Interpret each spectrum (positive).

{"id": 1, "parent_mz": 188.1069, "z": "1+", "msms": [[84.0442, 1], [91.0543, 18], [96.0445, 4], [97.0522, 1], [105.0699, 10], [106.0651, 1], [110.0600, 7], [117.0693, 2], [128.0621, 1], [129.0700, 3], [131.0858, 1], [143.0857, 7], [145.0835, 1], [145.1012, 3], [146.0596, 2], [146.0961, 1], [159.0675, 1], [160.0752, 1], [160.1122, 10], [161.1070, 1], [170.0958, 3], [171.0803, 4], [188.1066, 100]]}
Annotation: Composition C12H14NO+; not identified further. Estimated probability 0.99. Observed at 3.0 min.
Annotated peaks: 188.1066 C12H14NO+ precursor; 171.0803 C12H11O+ (NH3 lost); 170.0958 C12H12N+ (H2O lost); 160.1122 C11H14N+ (CO lost); 160.0752 C10H10NO+ (C2H4 lost); 146.0596 C9H8NO+ (C3H6 lost); 145.1012 C11H13+ (HNCO lost); 143.0857 C11H11+ (CH3NO lost); 129.0700 C10H9+ (C2H5NO lost); 117.0693 C9H9+ (C3H5NO lost); 110.0600 C6H8NO+ (C6H6 lost); 105.0699 C8H9+ (C4H5NO lost); 96.0445 C5H6NO+ (C7H8 lost); 91.0543 C7H7+ (C5H7NO lost)

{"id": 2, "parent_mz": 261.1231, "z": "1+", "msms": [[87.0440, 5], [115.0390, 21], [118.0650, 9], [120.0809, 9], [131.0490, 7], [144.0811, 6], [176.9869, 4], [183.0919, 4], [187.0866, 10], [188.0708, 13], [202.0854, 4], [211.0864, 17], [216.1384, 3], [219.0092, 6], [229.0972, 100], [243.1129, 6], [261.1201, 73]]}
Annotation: Not annotated. Observed at 3.1 min.

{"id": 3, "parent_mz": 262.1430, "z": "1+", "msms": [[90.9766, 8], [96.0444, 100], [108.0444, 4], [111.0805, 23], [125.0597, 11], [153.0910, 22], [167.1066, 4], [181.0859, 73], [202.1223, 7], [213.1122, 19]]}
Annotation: Ion C15H20NO3+, likely [M+H]+ of C15H19NO3; structure open. Estimated probability 0.71. Observed at 3.1 min.
Annotated peaks: 202.1223 C13H16NO+ (C2H4O2 lost); 181.0859 C10H13O3+ (C5H7N lost); 167.1066 C10H15O2+ (C5H5NO lost); 153.0910 C9H13O2+; 125.0597 C7H9O2+; 111.0805 C7H11O+; 96.0444 C5H6NO+

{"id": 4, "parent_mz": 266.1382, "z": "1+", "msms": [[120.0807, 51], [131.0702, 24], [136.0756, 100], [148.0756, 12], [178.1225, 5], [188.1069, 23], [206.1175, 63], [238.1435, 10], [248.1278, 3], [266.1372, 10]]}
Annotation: Composition C14H20NO4+; not identified further. Estimated probability 1.00. Observed at 3.1 min.
Annotated peaks: 266.1372 C14H20NO4+ precursor; 238.1435 C13H20NO3+ (CO lost); 206.1175 C12H16NO2+ (C2H4O2 lost); 188.1069 C12H14NO+ (C2H6O3 lost); 178.1225 C11H16NO+ (C3H4O3 lost); 148.0756 C9H10NO+; 136.0756 C8H10NO+; 131.0702 C6H11O3+; 120.0807 C8H10N+

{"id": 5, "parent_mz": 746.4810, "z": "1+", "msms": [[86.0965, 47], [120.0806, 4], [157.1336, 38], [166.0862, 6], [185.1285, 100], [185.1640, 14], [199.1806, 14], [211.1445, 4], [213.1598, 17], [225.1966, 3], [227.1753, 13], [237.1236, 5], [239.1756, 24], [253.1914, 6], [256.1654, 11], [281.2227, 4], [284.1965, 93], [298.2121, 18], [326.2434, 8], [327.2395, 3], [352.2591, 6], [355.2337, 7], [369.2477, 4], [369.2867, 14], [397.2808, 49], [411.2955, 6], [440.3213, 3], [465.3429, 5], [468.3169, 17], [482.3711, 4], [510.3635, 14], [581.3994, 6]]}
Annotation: Ion C38H64N7O8+, likely [M+H]+ of C38H63N7O8; structure open. Class: Polypeptides. Estimated probability 0.99. Observed at 3.3 min.
Annotated peaks: 581.3994 C29H53N6O6+; 468.3169 C23H42N5O5+; 369.2867 C19H37N4O3+; 352.2591 C19H34N3O3+; 326.2434 C17H32N3O3+; 298.2121 C15H28N3O3+; 284.1965 C14H26N3O3+; 281.2227 C16H29N2O2+; 256.1654 C12H22N3O3+; 253.1914 C14H25N2O2+; 239.1756 C13H23N2O2+; 237.1236 C12H17N2O3+; 227.1753 C12H23N2O2+; 213.1598 C11H21N2O2+; 199.1806 C11H23N2O+; 185.1640 C10H21N2O+; 185.1285 C9H17N2O2+; 166.0862 C9H12NO2+; 157.1336 C8H17N2O+; 120.0806 C8H10N+; 86.0965 C5H12N+

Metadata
Sample origin: Homo sapiens
Mass spectrometer: Q Exactive
Extract: methanol-water (1:1)
Material: tooth powder
Clinical group: no disease reported
Method: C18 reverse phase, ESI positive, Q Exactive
Project: phase2 1000 teeth
